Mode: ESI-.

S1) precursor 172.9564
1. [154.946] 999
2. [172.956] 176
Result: The ion is C7H3Cl2O-. May be an in-source fragment. tR 2.3 min. Energy setting: 30.

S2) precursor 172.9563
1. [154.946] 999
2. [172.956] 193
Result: The ion is C7H3Cl2O-. May be an in-source fragment. tR 2.2 min. Energy setting: 30.

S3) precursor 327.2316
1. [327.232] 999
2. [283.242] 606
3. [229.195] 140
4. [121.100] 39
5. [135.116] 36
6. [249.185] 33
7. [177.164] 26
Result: The ion is C22H31O2-. Class: Fatty Acyls. tR 1.6 min. Energy setting: 30.
Fragment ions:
  m/z 327.232 C22H31O2- (precursor)
  m/z 283.242 C21H31- (loss of CO2)
  m/z 249.185 C16H25O2- (loss of C6H6)
  m/z 229.195 C17H25- (loss of C5H6O2)
  m/z 177.164 C13H21-
  m/z 135.116 C10H15-

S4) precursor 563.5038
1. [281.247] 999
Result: The ion is C36H67O4-. Class: Fatty Acyls. tR 2.6 min. Energy setting: 30.
Fragment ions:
  m/z 281.247 C18H33O2-

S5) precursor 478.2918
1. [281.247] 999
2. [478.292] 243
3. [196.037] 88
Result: Lipid: LPE 18:1 (C23H46NO7P, [M-H]-). tR 1.6 min. Energy setting: 30.
Fragment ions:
  m/z 478.292 C23H45NO7P- (precursor)
  m/z 281.247 C18H33O2-
  m/z 196.037 C5H11NO5P-

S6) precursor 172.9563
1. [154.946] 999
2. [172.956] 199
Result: The ion is C7H3Cl2O-. May be an in-source fragment. tR 1.4 min. Energy setting: 30.

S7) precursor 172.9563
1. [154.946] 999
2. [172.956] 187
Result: The ion is C7H3Cl2O-. May be an in-source fragment. tR 1.4 min. Energy setting: 30.

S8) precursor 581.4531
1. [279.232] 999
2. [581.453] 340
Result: The ion is C36H62NaO4-. Another ion of the same compound would help confirm this. tR 1.9 min. Energy setting: 30.
Fragment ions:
  m/z 581.453 C36H62NaO4- (precursor)
  m/z 279.232 C18H31O2-

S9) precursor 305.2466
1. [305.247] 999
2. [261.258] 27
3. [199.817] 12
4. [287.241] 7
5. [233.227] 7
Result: Likely formula C20H34O2 ([M-H]-, ion C20H33O2-). Class: Fatty Acyls. tR 2.3 min. Energy setting: 30.
Fragment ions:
  m/z 305.247 C20H33O2- (precursor)
  m/z 261.258 C19H33- (loss of CO2)
  m/z 233.227 C17H29- (loss of C3H4O2)

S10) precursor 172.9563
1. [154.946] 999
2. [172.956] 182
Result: The ion is C7H3Cl2O-. May be an in-source fragment. tR 1.9 min. Energy setting: 30.

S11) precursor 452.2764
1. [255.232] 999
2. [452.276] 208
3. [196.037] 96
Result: Fragments are those of a lysophosphatidylethanolamine. Mass fits LPE 16:0, C21H44NO7P, as [M-H]-. tR 1.5 min. Energy setting: 30.
Fragment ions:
  m/z 452.276 C21H43NO7P- (precursor)
  m/z 255.232 C16H31O2-
  m/z 196.037 C5H11NO5P-

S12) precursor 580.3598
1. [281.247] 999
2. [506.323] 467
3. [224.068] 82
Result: The ion is C28H55NO9P-. Class: Glycerophospholipids. tR 1.5 min. Energy setting: 30.
Fragment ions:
  m/z 506.323 C25H49NO7P- (loss of C3H6O2)
  m/z 281.247 C18H33O2-
  m/z 224.068 C7H15NO5P-

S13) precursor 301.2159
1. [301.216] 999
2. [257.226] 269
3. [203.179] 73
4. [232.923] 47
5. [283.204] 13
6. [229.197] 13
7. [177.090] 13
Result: The ion is C20H29O2-. Class: Fatty Acyls. tR 1.3 min. Energy setting: 30.
Fragment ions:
  m/z 301.216 C20H29O2- (precursor)
  m/z 283.204 C20H27O- (loss of H2O)
  m/z 257.226 C19H29- (loss of CO2)
  m/z 203.179 C15H23- (loss of C5H6O2)
  m/z 177.090 C11H13O2-

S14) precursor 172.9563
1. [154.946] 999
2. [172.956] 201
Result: The ion is C7H3Cl2O-. May be an in-source fragment. tR 1.5 min. Energy setting: 30.

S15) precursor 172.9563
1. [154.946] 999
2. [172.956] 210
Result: The ion is C7H3Cl2O-. May be an in-source fragment. tR 1.4 min. Energy setting: 30.

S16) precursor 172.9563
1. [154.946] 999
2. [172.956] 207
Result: The ion is C7H3Cl2O-. May be an in-source fragment. tR 2.5 min. Energy setting: 30.

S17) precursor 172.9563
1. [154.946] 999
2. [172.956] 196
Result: The ion is C7H3Cl2O-. May be an in-source fragment. tR 1.8 min. Energy setting: 30.

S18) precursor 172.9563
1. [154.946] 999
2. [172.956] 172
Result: The ion is C7H3Cl2O-. May be an in-source fragment. tR 1.7 min. Energy setting: 30.

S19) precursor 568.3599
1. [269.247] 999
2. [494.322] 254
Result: The ion is C27H55NO9P-. tR 1.6 min. Energy setting: 30.
Fragment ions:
  m/z 494.322 C24H49NO7P- (loss of C3H6O2)
  m/z 269.247 C17H33O2-

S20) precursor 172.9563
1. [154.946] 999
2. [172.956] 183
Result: The ion is C7H3Cl2O-. May be an in-source fragment. tR 1.8 min. Energy setting: 30.

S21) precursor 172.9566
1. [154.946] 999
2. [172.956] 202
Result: The ion is C7H3Cl2O-. May be an in-source fragment. tR 2.6 min. Energy setting: 30.

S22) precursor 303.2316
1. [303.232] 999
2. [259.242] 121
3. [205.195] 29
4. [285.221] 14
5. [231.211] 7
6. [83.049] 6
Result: The ion is C20H31O2-. Class: Fatty Acyls. tR 1.8 min. Energy setting: 30.
Fragment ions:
  m/z 303.232 C20H31O2- (precursor)
  m/z 285.221 C20H29O- (loss of H2O)
  m/z 259.242 C19H31- (loss of CO2)
  m/z 231.211 C17H27- (loss of C3H4O2)
  m/z 205.195 C15H25- (loss of C5H6O2)

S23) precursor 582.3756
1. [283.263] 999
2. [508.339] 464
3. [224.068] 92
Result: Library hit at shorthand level: LPC 18:0 | C26H54NO7P | [M+CH3COO]-. Branching and the place of the chain on the backbone are not determined. (lysophosphatidylcholine). tR 2.2 min. Energy setting: 30.
Fragment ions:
  m/z 508.339 C25H51NO7P- (loss of C3H6O2)
  m/z 283.263 C18H35O2-
  m/z 224.068 C7H15NO5P-

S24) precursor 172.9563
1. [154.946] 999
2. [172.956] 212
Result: The ion is C7H3Cl2O-. May be an in-source fragment. tR 2.3 min. Energy setting: 30.

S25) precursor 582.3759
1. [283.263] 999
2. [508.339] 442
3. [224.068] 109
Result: Lipid LPC 18:0 (C26H54NO7P, [M+CH3COO]-), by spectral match. Belongs to lysophosphatidylcholine. tR 2.2 min. Energy setting: 30.
Fragment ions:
  m/z 508.339 C25H51NO7P- (loss of C3H6O2)
  m/z 283.263 C18H35O2-
  m/z 224.068 C7H15NO5P-

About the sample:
Mass spectrometer: Thermo Q Exactive Plus Orbitrap
Sample metadata: run type: pooled QC; method: CSH, negative mode; material: Jejunum
Study: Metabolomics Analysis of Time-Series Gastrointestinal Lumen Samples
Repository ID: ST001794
